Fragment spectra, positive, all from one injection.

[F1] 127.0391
dominant: 127.0392 [C6H7O3+ precursor]
major: 109.0287 [C6H5O2+ (loss of H2O)]
minor: 71.0498 [C4H7O+ (loss of C2O2)] 81.0341 [C5H5O+ (loss of CH2O2)] 99.0445 [C5H7O2+ (loss of CO)]
trace: 70.0658 81.0704 82.0293 83.0133 [C4H3O2+ (loss of C2H4O)] 83.0497 [C5H7O+ (loss of CO2)] 85.0290 [C4H5O2+ (loss of C2H2O)] 96.0085 97.0288 [C5H5O2+ (loss of CH2O)] 110.0241
Ion formula C6H7O3+; adduct and structure open. (p = 1.00). RT 3.2 min.

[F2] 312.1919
dominant: 70.0658 [C4H8N+] 213.1233 [C10H17N2O3+ (loss of C5H9NO)]
major: 123.0919 [C7H11N2+ (loss of C8H15NO4)] 197.1285 [C10H17N2O2+ (loss of C5H9NO2)] 212.1393 [C10H18N3O2+ (loss of C5H8O2)]
minor: 72.0815 [C4H10N+] 84.0813 [C5H10N+] 98.0605 [C5H8NO+] 110.0716 [C5H8N3+] 116.0708 [C5H10NO2+ (loss of C10H16N2O2)] 169.1336 [C9H17N2O+ (loss of C6H9NO3)] 195.1130 [C10H15N2O2+ (loss of C5H11NO2)] 294.1090 312.1914 [C15H26N3O4+ precursor]
[M+H]+ of C15H25N3O4: Val-pro-pro, CC(C)C(N)C(=O)N1CCCC1C(=O)N1CCCC1C(=O)O, or an isomer much like it. Class: Polypeptides. (p = 0.93). RT 3.3 min.
Chance of each structure for C15H25N3O4 [M+H]+: 93% Val-pro-pro, CC(C)C(N)C(=O)N1CCCC1C(=O)N1CCCC1C(=O)O | 7% not listed

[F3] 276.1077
dominant: 138.0549 [C7H8NO2+ (loss of C4H10O5)]
major: 126.0551 [C6H8NO2+ (loss of C5H10O5)]
minor: 84.0450 [C4H6NO+ (loss of C7H12O6)] 96.0448 [C5H6NO+ (loss of C6H12O6)] 98.0604 [C5H8NO+ (loss of C6H10O6)] 144.0655 [C6H10NO3+ (loss of C5H8O4)] 168.0655 [C8H10NO3+ (loss of C3H8O4)] 186.0761 [C8H12NO4+ (loss of C3H6O3)]
trace: 81.0341 97.0288 109.0287 [C6H5O2+ (loss of C5H13NO5)] 276.1076 [C11H18NO7+ precursor]
Ion formula C11H18NO7+; adduct and structure open. Class: Organooxygen compounds. (p = 1.00). RT 3.4 min.

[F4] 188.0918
dominant: 128.0707 [C6H10NO2+ (loss of C2H4O2)]
major: 71.0498 [C4H7O+ (loss of C4H7NO3)]
minor: 72.0450 [C3H6NO+ (loss of C5H8O3)] 90.0554 [C3H8NO2+ (loss of C5H6O2)] 100.0761 [C5H10NO+ (loss of C3H4O3)] 170.0811 [C8H12NO3+ (loss of H2O)] 188.0916 [C8H14NO4+ precursor]
trace: 82.0657 124.0758 142.0863 [C7H12NO2+ (loss of CH2O2)] 160.0967 [C7H14NO3+ (loss of CO)]
Ion formula C8H14NO4+; adduct and structure open. (p = 1.00). RT 3.5 min.

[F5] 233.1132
dominant: 72.0814 [C4H10N+ (loss of C5H7NO5)] 74.0607 [C3H8NO+ (loss of C6H9NO4)] 187.1077 [C8H15N2O3+ (loss of CH2O2)]
major: 86.0969 [C5H12N+ (loss of C4H5NO5)] 118.0865 [C5H12NO2+ (loss of C4H5NO3)]
minor: 70.0294 [C3H4NO+ (loss of C6H13NO4)] 74.0243 [C2H4NO2+ (loss of C7H13NO3)] 88.0398 [C3H6NO2+ (loss of C6H11NO3)] 132.1020 [C6H14NO2+ (loss of C3H3NO3)] 141.1022 [C7H13N2O+ (loss of C2H4O4)] 187.1437 215.1027 [C9H15N2O4+ (loss of H2O)] 215.1386 233.1128 [C9H17N2O5+ precursor]
C9H17N2O5+; most likely C9H16N2O5 as [M+H]+. No structure assigned. (p = 0.99). RT 3.5 min.

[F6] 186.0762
dominant: 138.0550 [C7H8NO2+ (loss of CH4O2)]
major: 126.0551 [C6H8NO2+ (loss of C2H4O2)] 140.0706 [C7H10NO2+ (loss of CH2O2)] 144.0655 [C6H10NO3+ (loss of C2H2O)] 186.0761 [C8H12NO4+ precursor]
minor: 70.0658 [C4H8N+ (loss of C4H4O4)] 84.0450 [C4H6NO+ (loss of C4H6O3)] 94.0656 [C6H8N+ (loss of C2H4O4)] 96.0448 [C5H6NO+ (loss of C3H6O3)] 97.0288 [C5H5O2+ (loss of C3H7NO2)] 98.0605 [C5H8NO+ (loss of C3H4O3)] 114.0552 [C5H8NO2+ (loss of C3H4O2)] 122.0602 [C7H8NO+ (loss of CH2O2 + H2O)] 168.0655 [C8H10NO3+ (loss of H2O)]
Ion formula C8H12NO4+; adduct and structure open. Class: Organooxygen compounds. (p = 1.00). RT 3.6 min.

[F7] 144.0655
dominant: 144.0655 [C6H10NO3+ precursor]
major: 82.0657 [C5H8N+ (loss of CH2O3)] 85.0289 [C4H5O2+ (loss of C2H5NO)] 87.0446 [C4H7O2+ (loss of C2H3NO)] 98.0605 [C5H8NO+ (loss of CH2O2)]
minor: 70.0658 [C4H8N+ (loss of C2H2O3)] 80.0501 [C5H6N+ (loss of CH2O2 + H2O)] 84.0449 [C4H6NO+ (loss of C2H4O2)] 86.0606 [C4H8NO+ (loss of C2H2O2)] 99.0444 [C5H7O2+ (loss of CH3NO)] 116.0709 [C5H10NO2+ (loss of CO)] 116.9722 126.0551 [C6H8NO2+ (loss of H2O)]
trace: 84.9602
Ion formula C6H10NO3+; adduct and structure open. Possibly formed in the source. (p = 1.00). RT 3.6 min.

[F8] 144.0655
dominant: 128.0344 [C5H6NO3+ (loss of CH4)]
major: 72.0451 [C3H6NO+ (loss of C3H4O2)] 82.0293 [C4H4NO+ (loss of C2H6O2)] 100.0398 [C4H6NO2+ (loss of C2H4O)]
minor: 81.0341 [C5H5O+ (loss of CH5NO2)] 82.0657 [C5H8N+ (loss of CH2O3)] 83.0498 [C5H7O+ (loss of CH3NO2)] 84.0450 [C4H6NO+ (loss of C2H4O2)] 86.0606 [C4H8NO+ (loss of C2H2O2)] 100.0761 [C5H10NO+ (loss of CO2)] 110.0603 111.0444 118.9677 128.0707
Ion formula C6H10NO3+; adduct and structure open. Possibly formed in the source. (p = 0.93). RT 3.6 min.

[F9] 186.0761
dominant: 128.0706 [C6H10NO2+ (loss of C2H2O2)]
major: 71.0498 [C4H7O+ (loss of C4H5NO3)]
minor: 72.0450 [C3H6NO+ (loss of C5H6O3)] 90.0554 [C3H8NO2+ (loss of C5H4O2)] 100.0760 [C5H10NO+ (loss of C3H2O3)] 142.0862 [C7H12NO2+ (loss of CO2)] 170.0811
trace: 82.0657 124.0758 160.0966
Ion formula C8H12NO4+; adduct and structure open. (p = 1.00). RT 3.7 min.

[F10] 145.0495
dominant: 99.0445 [C5H7O2+ (loss of CH2O2)]
major: 71.0498 [C4H7O+ (loss of C2H2O3)] 127.0392 [C6H7O3+ (loss of H2O)] 145.0498 [C6H9O4+ precursor]
minor: 81.0341 [C5H5O+ (loss of CH2O2 + H2O)] 83.0133 [C4H3O2+ (loss of C2H6O2)] 85.0290 [C4H5O2+ (loss of C2H4O2)] 86.0323 97.0289 [C5H5O2+ (loss of CH4O2)] 101.0237 [C4H5O3+ (loss of C2H4O)] 122.0194
trace: 71.0134 83.0690 109.0287
Ion formula C6H9O4+; adduct and structure open. (p = 1.00). RT 3.7 min.

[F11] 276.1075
dominant: 138.0550 [C7H8NO2+ (loss of C4H10O5)]
major: 84.0450 [C4H6NO+ (loss of C7H12O6)] 126.0551 [C6H8NO2+ (loss of C5H10O5)]
minor: 96.0449 [C5H6NO+ (loss of C6H12O6)] 98.0605 [C5H8NO+ (loss of C6H10O6)] 144.0656 [C6H10NO3+ (loss of C5H8O4)] 168.0655 [C8H10NO3+ (loss of C3H8O4)] 186.0761 [C8H12NO4+ (loss of C3H6O3)] 276.1076 [C11H18NO7+ precursor]
trace: 81.0341 97.0289 109.0288 172.9522
Ion formula C11H18NO7+; adduct and structure open. Class: Organooxygen compounds. (p = 1.00). RT 3.8 min.

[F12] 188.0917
dominant: 128.0707 [C6H10NO2+ (loss of C2H4O2)]
major: 71.0498 [C4H7O+ (loss of C4H7NO3)]
minor: 72.0450 [C3H6NO+ (loss of C5H8O3)] 90.0555 [C3H8NO2+ (loss of C5H6O2)] 100.0761 [C5H10NO+ (loss of C3H4O3)] 170.0811 [C8H12NO3+ (loss of H2O)] 188.0917 [C8H14NO4+ precursor]
trace: 82.0657 124.0758 142.0499 142.0863 [C7H12NO2+ (loss of CH2O2)] 160.0968 [C7H14NO3+ (loss of CO)]
C8H14NO4+; most likely C8H13NO4 as [M+H]+. No structure assigned. (p = 0.75). RT 4.1 min.

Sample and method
Organism: Streptomyces clavuligerus
MS platform: Q Exactive
Sample: extract: methanol; genotype: nocE overexpression
Data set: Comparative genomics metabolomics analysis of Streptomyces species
